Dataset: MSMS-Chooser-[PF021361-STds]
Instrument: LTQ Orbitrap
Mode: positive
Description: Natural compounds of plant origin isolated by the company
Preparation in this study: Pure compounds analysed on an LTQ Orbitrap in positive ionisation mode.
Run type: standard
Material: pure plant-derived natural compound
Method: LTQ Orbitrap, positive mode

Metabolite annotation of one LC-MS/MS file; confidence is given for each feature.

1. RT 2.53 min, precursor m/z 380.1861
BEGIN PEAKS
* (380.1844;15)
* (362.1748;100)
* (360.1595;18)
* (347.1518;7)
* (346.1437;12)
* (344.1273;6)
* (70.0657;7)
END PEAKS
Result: Likely formula C23H25NO4 ([M+H]+, ion C23H26NO4+).
Ranked candidates for C23H25NO4 [M+H]+: Pergularinine, COc1ccc2c3c(c4cc(OC)c(OC)cc4c2c1)CN1CCCC1C3O: 18%; COc1ccc2c3c(c4cc(OC)c(OC)cc4c2c1)C(O)C1CCCN1C3: 12%; COc1cnc2c3c(c4cc(OC)c(OC)cc4c2c1)CC1CCCC1C3O: 5%; none of these: 65%
Peaks: m/z 380.1844 C23H26NO4+ (precursor); m/z 362.1748 C23H24NO3+ (H2O lost); m/z 346.1437 C22H20NO3+ (CH6O lost); m/z 70.0657 C4H8N+

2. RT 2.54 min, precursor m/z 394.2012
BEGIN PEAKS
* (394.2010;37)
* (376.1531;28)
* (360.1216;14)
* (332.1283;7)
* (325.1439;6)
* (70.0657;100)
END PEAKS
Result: Ion formula C24H28NO4+; adduct and structure open. Class: Phenanthrenes and derivatives.
Peaks: m/z 394.2010 C24H28NO4+ (precursor); m/z 332.1283 C21H18NO3+ (C3H10O lost); m/z 325.1439 C20H21O4+ (C4H7N lost); m/z 70.0657 C4H8N+

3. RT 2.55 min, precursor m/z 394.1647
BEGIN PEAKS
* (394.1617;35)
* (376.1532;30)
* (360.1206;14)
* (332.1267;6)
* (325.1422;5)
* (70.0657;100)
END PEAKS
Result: Likely formula C23H23NO5 ([M+H]+, ion C23H24NO5+).
Peaks: m/z 394.1617 C23H24NO5+ (precursor); m/z 376.1532 C23H22NO4+ (H2O lost); m/z 360.1206 C22H18NO4+ (CH6O lost); m/z 332.1267 C21H18NO3+ (C2H6O2 lost); m/z 325.1422 C20H21O4+ (C3H3NO lost); m/z 70.0657 C4H8N+

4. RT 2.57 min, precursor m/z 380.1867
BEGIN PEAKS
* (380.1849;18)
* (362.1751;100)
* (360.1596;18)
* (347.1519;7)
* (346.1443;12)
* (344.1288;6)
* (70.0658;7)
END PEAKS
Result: Likely formula C23H25NO4 ([M+H]+, ion C23H26NO4+).
Ranked candidates for C23H25NO4 [M+H]+: Pergularinine, COc1ccc2c3c(c4cc(OC)c(OC)cc4c2c1)CN1CCCC1C3O: 18%; COc1ccc2c3c(c4cc(OC)c(OC)cc4c2c1)C(O)C1CCCN1C3: 12%; COc1cnc2c3c(c4cc(OC)c(OC)cc4c2c1)CC1CCCC1C3O: 5%; none of these: 65%
Peaks: m/z 380.1849 C23H26NO4+ (precursor); m/z 362.1751 C23H24NO3+ (H2O lost); m/z 346.1443 C22H20NO3+ (CH6O lost); m/z 70.0658 C4H8N+

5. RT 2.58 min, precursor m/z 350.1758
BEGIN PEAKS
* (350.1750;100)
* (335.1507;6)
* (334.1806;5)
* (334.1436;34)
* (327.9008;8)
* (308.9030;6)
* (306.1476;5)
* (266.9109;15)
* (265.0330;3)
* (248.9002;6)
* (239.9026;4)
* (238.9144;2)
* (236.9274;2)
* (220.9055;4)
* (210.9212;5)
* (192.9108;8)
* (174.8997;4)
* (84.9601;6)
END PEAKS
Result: No annotation.

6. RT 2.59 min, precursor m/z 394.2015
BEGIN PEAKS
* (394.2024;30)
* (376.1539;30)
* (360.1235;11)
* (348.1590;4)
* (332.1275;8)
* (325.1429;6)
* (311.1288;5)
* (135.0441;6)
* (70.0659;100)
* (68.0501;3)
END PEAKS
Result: Ion formula C24H28NO4+; adduct and structure open. Class: Phenanthrenes and derivatives.
Peaks: m/z 394.2024 C24H28NO4+ (precursor); m/z 332.1275 C21H18NO3+ (C3H10O lost); m/z 325.1429 C20H21O4+ (C4H7N lost); m/z 311.1288 C19H19O4+ (C5H9N lost); m/z 135.0441 C8H7O2+; m/z 70.0659 C4H8N+

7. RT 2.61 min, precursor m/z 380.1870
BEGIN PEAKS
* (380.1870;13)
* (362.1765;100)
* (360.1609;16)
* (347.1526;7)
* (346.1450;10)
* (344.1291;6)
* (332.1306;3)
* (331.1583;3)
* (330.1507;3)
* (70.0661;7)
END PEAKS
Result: Likely formula C23H25NO4 ([M+H]+, ion C23H26NO4+).
Ranked candidates for C23H25NO4 [M+H]+: Pergularinine, COc1ccc2c3c(c4cc(OC)c(OC)cc4c2c1)CN1CCCC1C3O: 18%; COc1ccc2c3c(c4cc(OC)c(OC)cc4c2c1)C(O)C1CCCN1C3: 12%; COc1cnc2c3c(c4cc(OC)c(OC)cc4c2c1)CC1CCCC1C3O: 5%; none of these: 65%
Peaks: m/z 380.1870 C23H26NO4+ (precursor); m/z 362.1765 C23H24NO3+ (H2O lost); m/z 346.1450 C22H20NO3+ (CH6O lost); m/z 70.0661 C4H8N+

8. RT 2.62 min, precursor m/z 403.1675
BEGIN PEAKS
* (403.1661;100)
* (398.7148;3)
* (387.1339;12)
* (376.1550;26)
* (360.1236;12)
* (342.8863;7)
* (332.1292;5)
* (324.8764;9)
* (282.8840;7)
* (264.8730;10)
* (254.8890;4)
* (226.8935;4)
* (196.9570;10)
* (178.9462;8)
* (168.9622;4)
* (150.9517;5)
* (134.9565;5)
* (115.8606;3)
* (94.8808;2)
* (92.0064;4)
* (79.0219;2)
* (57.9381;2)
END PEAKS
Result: Unknown.

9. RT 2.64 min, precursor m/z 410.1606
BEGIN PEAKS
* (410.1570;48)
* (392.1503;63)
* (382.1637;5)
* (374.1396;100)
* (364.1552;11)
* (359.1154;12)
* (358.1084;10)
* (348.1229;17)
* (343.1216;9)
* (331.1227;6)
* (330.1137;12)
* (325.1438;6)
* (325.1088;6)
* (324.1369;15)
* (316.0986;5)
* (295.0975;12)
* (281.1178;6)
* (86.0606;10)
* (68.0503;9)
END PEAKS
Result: Ion formula C23H24NO6+; adduct and structure open.
Peaks: m/z 410.1570 C23H24NO6+ (precursor); m/z 392.1503 C23H22NO5+ (H2O lost); m/z 382.1637 C22H24NO5+ (CO lost); m/z 374.1396 C23H20NO4+ (2 H2O lost); m/z 364.1552 C22H22NO4+ (CH2O2 lost); m/z 358.1084 C22H16NO4+ (CH8O2 lost); m/z 348.1229 C21H18NO4+ (C2H6O2 lost); m/z 330.1137 C21H16NO3+ (C2H8O3 lost); m/z 325.1438 C20H21O4+ (C3H3NO2 lost); m/z 325.1088 C19H17O5+ (C4H7NO lost); m/z 316.0986 C20H14NO3+ (C3H10O3 lost); m/z 295.0975 C18H15O4+; m/z 281.1178 C18H17O3+; m/z 86.0606 C4H8NO+; m/z 68.0503 C4H6N+

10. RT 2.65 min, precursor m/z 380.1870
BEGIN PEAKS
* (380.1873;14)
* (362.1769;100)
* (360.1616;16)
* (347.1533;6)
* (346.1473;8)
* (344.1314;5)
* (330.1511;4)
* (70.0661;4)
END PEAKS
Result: Likely formula C23H25NO4 ([M+H]+, ion C23H26NO4+).
Ranked candidates for C23H25NO4 [M+H]+: Pergularinine, COc1ccc2c3c(c4cc(OC)c(OC)cc4c2c1)CN1CCCC1C3O: 18%; COc1ccc2c3c(c4cc(OC)c(OC)cc4c2c1)C(O)C1CCCN1C3: 12%; COc1cnc2c3c(c4cc(OC)c(OC)cc4c2c1)CC1CCCC1C3O: 5%; none of these: 65%
Peaks: m/z 380.1873 C23H26NO4+ (precursor); m/z 362.1769 C23H24NO3+ (H2O lost); m/z 346.1473 C22H20NO3+ (CH6O lost)

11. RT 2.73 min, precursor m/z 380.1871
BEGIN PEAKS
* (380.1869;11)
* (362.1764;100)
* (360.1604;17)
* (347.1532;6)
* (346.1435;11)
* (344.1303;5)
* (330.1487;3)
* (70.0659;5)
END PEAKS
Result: Likely formula C23H25NO4 ([M+H]+, ion C23H26NO4+).
Ranked candidates for C23H25NO4 [M+H]+: Pergularinine, COc1ccc2c3c(c4cc(OC)c(OC)cc4c2c1)CN1CCCC1C3O: 18%; COc1ccc2c3c(c4cc(OC)c(OC)cc4c2c1)C(O)C1CCCN1C3: 12%; COc1cnc2c3c(c4cc(OC)c(OC)cc4c2c1)CC1CCCC1C3O: 5%; none of these: 65%
Peaks: m/z 380.1869 C23H26NO4+ (precursor); m/z 362.1764 C23H24NO3+ (H2O lost); m/z 346.1435 C22H20NO3+ (CH6O lost); m/z 70.0659 C4H8N+

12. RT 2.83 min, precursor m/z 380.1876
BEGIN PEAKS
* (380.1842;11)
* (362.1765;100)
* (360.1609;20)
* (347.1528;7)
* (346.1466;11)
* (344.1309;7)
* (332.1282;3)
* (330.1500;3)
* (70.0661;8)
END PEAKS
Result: Likely formula C23H25NO4 ([M+H]+, ion C23H26NO4+).
Ranked candidates for C23H25NO4 [M+H]+: Pergularinine, COc1ccc2c3c(c4cc(OC)c(OC)cc4c2c1)CN1CCCC1C3O: 18%; COc1ccc2c3c(c4cc(OC)c(OC)cc4c2c1)C(O)C1CCCN1C3: 12%; COc1cnc2c3c(c4cc(OC)c(OC)cc4c2c1)CC1CCCC1C3O: 5%; none of these: 65%
Peaks: m/z 380.1842 C23H26NO4+ (precursor); m/z 362.1765 C23H24NO3+ (H2O lost); m/z 346.1466 C22H20NO3+ (CH6O lost); m/z 70.0661 C4H8N+

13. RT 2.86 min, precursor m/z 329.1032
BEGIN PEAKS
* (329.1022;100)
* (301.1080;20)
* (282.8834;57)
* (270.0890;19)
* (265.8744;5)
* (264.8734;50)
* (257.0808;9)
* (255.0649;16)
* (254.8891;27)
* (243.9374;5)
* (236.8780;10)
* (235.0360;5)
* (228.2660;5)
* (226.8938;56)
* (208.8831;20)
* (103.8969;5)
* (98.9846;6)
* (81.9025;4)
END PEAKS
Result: No annotation.

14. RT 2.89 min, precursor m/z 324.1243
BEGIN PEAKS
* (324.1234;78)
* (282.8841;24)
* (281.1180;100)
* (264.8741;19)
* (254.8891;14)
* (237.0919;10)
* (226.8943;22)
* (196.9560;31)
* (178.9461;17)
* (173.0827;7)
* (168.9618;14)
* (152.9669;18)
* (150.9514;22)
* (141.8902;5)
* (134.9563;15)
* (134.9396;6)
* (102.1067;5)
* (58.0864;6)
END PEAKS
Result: Unassigned.

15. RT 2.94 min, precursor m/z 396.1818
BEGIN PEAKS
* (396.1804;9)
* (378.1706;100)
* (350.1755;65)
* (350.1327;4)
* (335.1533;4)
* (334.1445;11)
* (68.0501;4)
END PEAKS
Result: Likely formula C23H25NO5 ([M+H]+, ion C23H26NO5+).
Peaks: m/z 396.1804 C23H26NO5+ (precursor); m/z 378.1706 C23H24NO4+ (H2O lost); m/z 350.1755 C22H24NO3+ (CH2O2 lost); m/z 334.1445 C21H20NO3+ (C2H6O2 lost)

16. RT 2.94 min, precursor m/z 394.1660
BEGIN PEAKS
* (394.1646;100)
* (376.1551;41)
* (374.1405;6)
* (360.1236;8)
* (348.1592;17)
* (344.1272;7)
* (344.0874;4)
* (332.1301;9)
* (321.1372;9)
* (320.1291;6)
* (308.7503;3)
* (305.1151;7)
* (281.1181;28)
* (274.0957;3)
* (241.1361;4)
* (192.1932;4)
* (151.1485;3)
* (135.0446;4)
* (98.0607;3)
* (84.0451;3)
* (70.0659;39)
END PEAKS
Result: Likely formula C23H23NO5 ([M+H]+, ion C23H24NO5+). Class: Phenanthrenes and derivatives.
Ranked candidates for C23H23NO5 [M+H]+: COc1ccc2c3c(c4cc(OC)c(OC)cc4c2c1)CN1C(=O)CCC1C3O: 35%; none of these: 65%
Peaks: m/z 394.1646 C23H24NO5+ (precursor); m/z 376.1551 C23H22NO4+ (H2O lost); m/z 360.1236 C22H18NO4+ (CH6O lost); m/z 348.1592 C22H22NO3+ (CH2O2 lost); m/z 344.1272 C22H18NO3+ (CH6O2 lost); m/z 332.1301 C21H18NO3+ (C2H6O2 lost); m/z 320.1291 C20H18NO3+ (C3H6O2 lost); m/z 305.1151 C20H17O3+ (C3H7NO2 lost); m/z 281.1181 C18H17O3+; m/z 135.0446 C8H7O2+; m/z 98.0607 C5H8NO+; m/z 84.0451 C4H6NO+; m/z 70.0659 C4H8N+

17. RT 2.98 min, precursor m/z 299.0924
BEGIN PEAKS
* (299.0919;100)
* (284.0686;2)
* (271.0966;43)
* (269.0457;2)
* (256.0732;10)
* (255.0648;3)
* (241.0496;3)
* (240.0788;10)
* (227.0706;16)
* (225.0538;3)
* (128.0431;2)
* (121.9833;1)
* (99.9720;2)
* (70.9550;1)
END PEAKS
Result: Likely formula C17H14O5 ([M+H]+, ion C17H15O5+).
Peaks: m/z 299.0919 C17H15O5+ (precursor); m/z 271.0966 C16H15O4+ (CO lost); m/z 269.0457 C15H9O5+ (C2H6 lost); m/z 255.0648 C15H11O4+ (C2H4O lost); m/z 241.0496 C14H9O4+ (C3H6O lost); m/z 227.0706 C14H11O3+ (C3H4O2 lost); m/z 225.0538 C14H9O3+ (C3H6O2 lost)

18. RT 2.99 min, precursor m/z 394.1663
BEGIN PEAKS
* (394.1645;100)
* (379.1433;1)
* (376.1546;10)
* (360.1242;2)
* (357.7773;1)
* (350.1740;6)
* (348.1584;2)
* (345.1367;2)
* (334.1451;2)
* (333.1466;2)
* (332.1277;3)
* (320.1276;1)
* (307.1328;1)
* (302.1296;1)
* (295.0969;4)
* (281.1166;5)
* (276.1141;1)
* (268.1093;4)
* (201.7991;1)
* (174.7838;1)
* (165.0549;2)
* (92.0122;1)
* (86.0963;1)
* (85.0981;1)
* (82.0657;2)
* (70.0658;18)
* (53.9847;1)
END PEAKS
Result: Likely formula C23H23NO5 ([M+H]+, ion C23H24NO5+).
Peaks: m/z 394.1645 C23H24NO5+ (precursor); m/z 376.1546 C23H22NO4+ (H2O lost); m/z 360.1242 C22H18NO4+ (CH6O lost); m/z 350.1740 C22H24NO3+ (CO2 lost); m/z 348.1584 C22H22NO3+ (CH2O2 lost); m/z 334.1451 C21H20NO3+ (C2H4O2 lost); m/z 333.1466 C22H21O3+ (CH3NO2 lost); m/z 332.1277 C21H18NO3+ (C2H6O2 lost); m/z 320.1276 C20H18NO3+ (C3H6O2 lost); m/z 307.1328 C20H19O3+ (C3H5NO2 lost); m/z 295.0969 C18H15O4+ (C5H9NO lost); m/z 281.1166 C18H17O3+; m/z 165.0549 C9H9O3+; m/z 86.0963 C5H12N+; m/z 82.0657 C5H8N+; m/z 70.0658 C4H8N+

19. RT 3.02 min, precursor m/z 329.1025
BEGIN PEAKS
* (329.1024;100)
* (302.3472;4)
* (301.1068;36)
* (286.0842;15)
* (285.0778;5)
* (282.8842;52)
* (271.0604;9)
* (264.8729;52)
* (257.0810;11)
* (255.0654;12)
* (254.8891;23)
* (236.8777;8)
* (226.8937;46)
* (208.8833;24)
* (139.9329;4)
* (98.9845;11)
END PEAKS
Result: Unassigned.

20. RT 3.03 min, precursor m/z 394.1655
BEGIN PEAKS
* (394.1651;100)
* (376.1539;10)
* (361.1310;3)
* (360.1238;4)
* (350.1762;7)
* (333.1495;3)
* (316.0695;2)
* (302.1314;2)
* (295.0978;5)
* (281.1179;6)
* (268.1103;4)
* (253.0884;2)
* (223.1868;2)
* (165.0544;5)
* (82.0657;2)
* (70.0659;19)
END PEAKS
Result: Likely formula C23H23NO5 ([M+H]+, ion C23H24NO5+).
Peaks: m/z 394.1651 C23H24NO5+ (precursor); m/z 376.1539 C23H22NO4+ (H2O lost); m/z 360.1238 C22H18NO4+ (CH6O lost); m/z 350.1762 C22H24NO3+ (CO2 lost); m/z 333.1495 C22H21O3+ (CH3NO2 lost); m/z 295.0978 C18H15O4+ (C5H9NO lost); m/z 281.1179 C18H17O3+; m/z 253.0884 C16H13O3+; m/z 165.0544 C9H9O3+; m/z 82.0657 C5H8N+; m/z 70.0659 C4H8N+
